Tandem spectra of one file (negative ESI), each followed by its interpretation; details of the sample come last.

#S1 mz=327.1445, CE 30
327.1438 / 573 precursor | 189.1527 / 338 | 129.0540 / 383 | 128.1267 / 413 | 122.0795 / 361 | 113.0610 / 420 C6H9O2- | 97.0659 / 471 C6H9O- | 59.0138 / 999 C2H3O2-
Annotation?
Ion formula C16H23O7-; adduct and structure open. Another ion of the same compound would help confirm this. Confidence 0.95. Observed at 17.6 min.

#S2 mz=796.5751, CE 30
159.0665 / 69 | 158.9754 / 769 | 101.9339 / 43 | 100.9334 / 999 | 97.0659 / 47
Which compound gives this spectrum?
No annotation. Observed at 17.6 min.

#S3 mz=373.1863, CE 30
143.0714 / 181 C7H11O3- | 113.0609 / 229 C6H9O2- | 87.0089 / 137 C3H3O3- | 59.0138 / 999 C2H3O2- | 57.0345 / 196 C3H5O-
Identity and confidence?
Ion formula C18H29O8-; adduct and structure open. Confidence 0.98. Observed at 17.6 min.

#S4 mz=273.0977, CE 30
273.0981 / 639 precursor | 220.1984 / 212 | 213.0769 / 720 C10H13O5- | 186.8112 / 210 | 121.1075 / 201 | 111.1248 / 162 | 87.0088 / 441 C3H3O3- | 59.0138 / 999 C2H3O2- | 57.0346 / 242 C3H5O-
What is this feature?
Ion formula C12H17O7-; adduct and structure open. Confidence 0.99. Observed at 17.6 min.

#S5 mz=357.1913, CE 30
357.1890 / 442 precursor | 256.2390 / 282 | 148.0082 / 239 | 143.0713 / 660 C7H11O3- | 113.0606 / 337 C6H9O2- | 101.9974 / 272 | 92.0144 / 284 | 87.0087 / 481 C3H3O3- | 77.0010 / 283 | 59.0139 / 999 C2H3O2-
Identity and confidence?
Ion formula C18H29O7-; adduct and structure open. Confidence 0.99. Observed at 17.6 min.

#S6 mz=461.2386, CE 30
273.7683 / 214 | 113.0604 / 323 C6H9O2- | 97.1309 / 225 | 87.0088 / 210 C3H3O3- | 73.0294 / 196 C3H5O2- | 59.0138 / 999 C2H3O2- | 57.0345 / 255 C3H5O-
Annotation?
Ion formula probably C22H37O10-. Confidence 0.71. Observed at 17.6 min.

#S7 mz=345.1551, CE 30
345.1548 / 392 precursor | 113.0610 / 187 C6H9O2- | 87.0088 / 229 C3H3O3- | 59.0137 / 999 C2H3O2-
Best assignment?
Ion formula C16H25O8-; adduct and structure open. Confidence 0.97. Observed at 17.6 min.

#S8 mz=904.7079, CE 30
845.6956 / 133 | 844.6870 / 719 C48H94NO10- | 830.6818 / 68 | 682.6345 / 170 C42H84NO5- | 664.6266 / 87 | 453.4135 / 112 | 452.4104 / 999 C28H54NO3- | 397.3690 / 129 C25H49O3- | 351.3645 / 71 | 296.2693 / 67 | 295.2628 / 135 | 284.2671 / 139 | 283.2644 / 263 C18H35O2- | 281.2482 / 84 C18H33O2- | 179.0556 / 161 C6H11O6- | 168.0433 / 41 | 161.0461 / 47 C6H9O5- | 158.9755 / 48 | 143.0351 / 64 C6H7O4- | 119.0348 / 283 C4H7O4- | 113.0243 / 218 C5H5O3- | 101.0243 / 546 C4H5O3- | 100.9337 / 62
What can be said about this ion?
Likely formula C48H95NO10 ([M+CH3COO]-, ion C50H98NO12-). Confidence 0.92. Observed at 17.6 min.

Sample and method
Organism: Caenorhabditis elegans
Mass spectrometer: Thermo Orbitrap ID-X Tribrid
This injection: genotype: wild type; method: negative mode lipidomics, C18; material: whole worms (day 1 adults); medium: NGM plates with OP50, 51 mM NaCl; time: day 1 adult; chromatography: Reversed phase; Thermo Accucore Vanquish C18+ UHPLC (100 x 2.1mm, 1.5um)
Title: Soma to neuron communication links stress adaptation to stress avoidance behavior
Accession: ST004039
